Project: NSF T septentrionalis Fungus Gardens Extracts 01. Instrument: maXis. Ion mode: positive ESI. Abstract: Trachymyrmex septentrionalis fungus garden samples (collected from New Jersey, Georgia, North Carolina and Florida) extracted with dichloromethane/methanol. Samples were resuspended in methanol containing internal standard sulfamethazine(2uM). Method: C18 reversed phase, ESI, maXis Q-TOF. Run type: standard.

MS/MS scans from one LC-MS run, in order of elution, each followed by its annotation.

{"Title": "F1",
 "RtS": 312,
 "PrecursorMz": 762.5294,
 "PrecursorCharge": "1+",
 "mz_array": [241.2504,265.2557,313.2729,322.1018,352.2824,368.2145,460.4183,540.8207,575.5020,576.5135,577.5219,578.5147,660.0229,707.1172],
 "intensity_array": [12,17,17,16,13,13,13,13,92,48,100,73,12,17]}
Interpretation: Level 3: PS 34:1 | C40H76NO10P | [M+H]+.
Peaks: 313.2729 C19H37O3+; 575.5020 C37H67O4+ (loss of C3H10NO6P); 576.5135 C33H71NO4P+ (loss of C7H6O6); 578.5147 C36H68NO4+ (loss of C4H9O6P)

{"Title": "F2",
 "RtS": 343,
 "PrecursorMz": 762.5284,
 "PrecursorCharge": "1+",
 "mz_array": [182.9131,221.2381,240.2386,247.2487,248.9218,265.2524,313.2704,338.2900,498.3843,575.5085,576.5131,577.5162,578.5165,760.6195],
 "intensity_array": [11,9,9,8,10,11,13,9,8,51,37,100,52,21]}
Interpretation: phosphatidylserine; PS 34:1; C40H76NO10P; [M+H]+.
Peaks: 265.2524 C18H33O+; 576.5131 C33H71NO4P+ (loss of C7H6O6); 577.5162 C37H69O4+ (loss of C3H8NO6P); 578.5165 C36H68NO4+ (loss of C4H9O6P)

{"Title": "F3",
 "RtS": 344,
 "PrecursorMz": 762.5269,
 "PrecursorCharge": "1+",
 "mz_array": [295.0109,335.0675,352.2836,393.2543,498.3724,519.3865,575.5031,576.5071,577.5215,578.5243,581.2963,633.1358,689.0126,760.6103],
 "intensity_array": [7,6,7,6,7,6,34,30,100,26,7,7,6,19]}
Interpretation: phosphatidylserine; PS 34:1; C40H76NO10P; [M+H]+. Only the total of carbons and double bonds is known.
Peaks: 335.0675 C16H16O6P+; 352.2836 C21H38NO3+; 393.2543 C23H38O3P+; 498.3724 C28H53NO4P+; 575.5031 C37H67O4+ (loss of C3H10NO6P)

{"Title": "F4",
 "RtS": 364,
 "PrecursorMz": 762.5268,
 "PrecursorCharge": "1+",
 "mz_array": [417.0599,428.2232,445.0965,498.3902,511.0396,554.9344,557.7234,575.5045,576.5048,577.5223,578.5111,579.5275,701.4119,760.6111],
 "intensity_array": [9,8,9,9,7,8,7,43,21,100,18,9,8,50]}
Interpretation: PS 34:1, C40H76NO10P, [M+H]+; phosphatidylserine by its class-specific fragments. Sum composition; the individual chains are not resolved.
Peaks: 498.3902 C25H57NO6P+; 575.5045 C37H67O4+ (loss of C3H10NO6P); 578.5111 C36H68NO4+ (loss of C4H9O6P)

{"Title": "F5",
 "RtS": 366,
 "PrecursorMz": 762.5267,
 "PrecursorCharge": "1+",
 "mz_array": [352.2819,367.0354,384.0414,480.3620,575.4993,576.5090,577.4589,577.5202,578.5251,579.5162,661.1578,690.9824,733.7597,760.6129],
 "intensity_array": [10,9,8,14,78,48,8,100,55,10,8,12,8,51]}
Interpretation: phosphatidylserine; PS 34:1; C40H76NO10P; [M+H]+. Sum composition; the individual chains are not resolved.
Peaks: 480.3620 C28H51NO3P+; 576.5090 C33H71NO4P+ (loss of C7H6O6); 577.5202 C37H69O4+ (loss of C3H8NO6P); 578.5251 C33H73NO4P+ (loss of C7H4O6)

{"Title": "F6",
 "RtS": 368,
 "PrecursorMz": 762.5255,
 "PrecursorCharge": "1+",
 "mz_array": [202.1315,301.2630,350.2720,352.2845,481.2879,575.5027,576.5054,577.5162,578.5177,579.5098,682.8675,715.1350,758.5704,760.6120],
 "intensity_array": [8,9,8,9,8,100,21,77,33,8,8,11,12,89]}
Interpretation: Level 3: PS 34:1 | C40H76NO10P | [M+H]+.
Peaks: 352.2845 C21H38NO3+; 575.5027 C37H67O4+ (loss of C3H10NO6P); 577.5162 C37H69O4+ (loss of C3H8NO6P); 579.5098 C33H72O5P+ (loss of C7H5NO5)

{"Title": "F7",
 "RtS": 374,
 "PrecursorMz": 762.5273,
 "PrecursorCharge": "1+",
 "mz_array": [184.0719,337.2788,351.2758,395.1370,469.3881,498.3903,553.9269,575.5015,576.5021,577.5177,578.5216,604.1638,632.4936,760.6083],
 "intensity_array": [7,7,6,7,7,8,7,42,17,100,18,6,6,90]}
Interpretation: Lipid: PS 34:1 (C40H76NO10P, [M+H]+). Only the total of carbons and double bonds is known.
Peaks: 469.3881 C28H53O5+; 498.3903 C25H57NO6P+; 575.5015 C37H67O4+ (loss of C3H10NO6P); 577.5177 C37H69O4+ (loss of C3H8NO6P)

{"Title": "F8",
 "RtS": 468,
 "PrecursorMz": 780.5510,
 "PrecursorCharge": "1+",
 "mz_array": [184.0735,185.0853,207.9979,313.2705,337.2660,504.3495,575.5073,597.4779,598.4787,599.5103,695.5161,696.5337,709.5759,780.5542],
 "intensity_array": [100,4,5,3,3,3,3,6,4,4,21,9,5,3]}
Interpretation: phosphatidylcholine; PC 36:5; C44H78NO8P; [M+H]+.
Peaks: 184.0735 C5H15NO4P+; 598.4787 C31H69NO7P+ (loss of C13H10O); 696.5337 C40H75NO6P+ (loss of C4H4O2); 780.5542 C44H79NO8P+ precursor

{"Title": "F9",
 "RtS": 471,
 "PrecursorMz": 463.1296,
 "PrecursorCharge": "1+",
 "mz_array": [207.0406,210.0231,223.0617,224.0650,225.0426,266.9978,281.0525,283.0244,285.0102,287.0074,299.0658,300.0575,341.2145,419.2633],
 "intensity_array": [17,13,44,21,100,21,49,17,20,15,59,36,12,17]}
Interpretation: Composition C23H22F3N2O3S+; not identified further.
Peaks: 223.0617 C14H9NO2+•; 283.0244 C13H9F2O3S+ (loss of C10H13FN2); 300.0575 C15H12N2O3S+•

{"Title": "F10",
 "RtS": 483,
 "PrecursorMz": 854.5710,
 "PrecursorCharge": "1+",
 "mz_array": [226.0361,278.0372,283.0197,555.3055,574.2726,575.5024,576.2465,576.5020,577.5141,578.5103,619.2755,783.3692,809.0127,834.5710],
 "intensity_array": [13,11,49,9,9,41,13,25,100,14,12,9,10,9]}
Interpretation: Lipid: PI 34:1 (C43H81O13P, [M+NH4]+). Sum composition; the individual chains are not resolved.
Peaks: 575.5024 C37H67O4+

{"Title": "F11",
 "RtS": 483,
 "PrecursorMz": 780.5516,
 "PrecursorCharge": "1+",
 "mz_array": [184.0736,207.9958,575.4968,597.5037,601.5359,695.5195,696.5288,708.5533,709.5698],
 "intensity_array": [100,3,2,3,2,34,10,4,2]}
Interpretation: [M+H]+ of PC 36:5, C44H78NO8P (rule-based lipid annotation). Only the total of carbons and double bonds is known.
Peaks: 184.0736 C5H15NO4P+; 696.5288 C40H75NO6P+ (loss of C4H4O2)

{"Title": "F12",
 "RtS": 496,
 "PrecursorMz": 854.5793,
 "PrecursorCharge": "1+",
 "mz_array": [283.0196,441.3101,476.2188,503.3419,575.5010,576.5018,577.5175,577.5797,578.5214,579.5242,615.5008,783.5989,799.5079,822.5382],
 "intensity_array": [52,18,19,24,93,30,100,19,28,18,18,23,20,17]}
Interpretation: Fragments are those of a phosphatidylinositol. Mass fits PI 34:1, C43H81O13P, as [M+NH4]+. Sum composition; the individual chains are not resolved.
Peaks: 441.3101 C24H43NO6+•; 575.5010 C37H67O4+; 577.5175 C37H69O4+
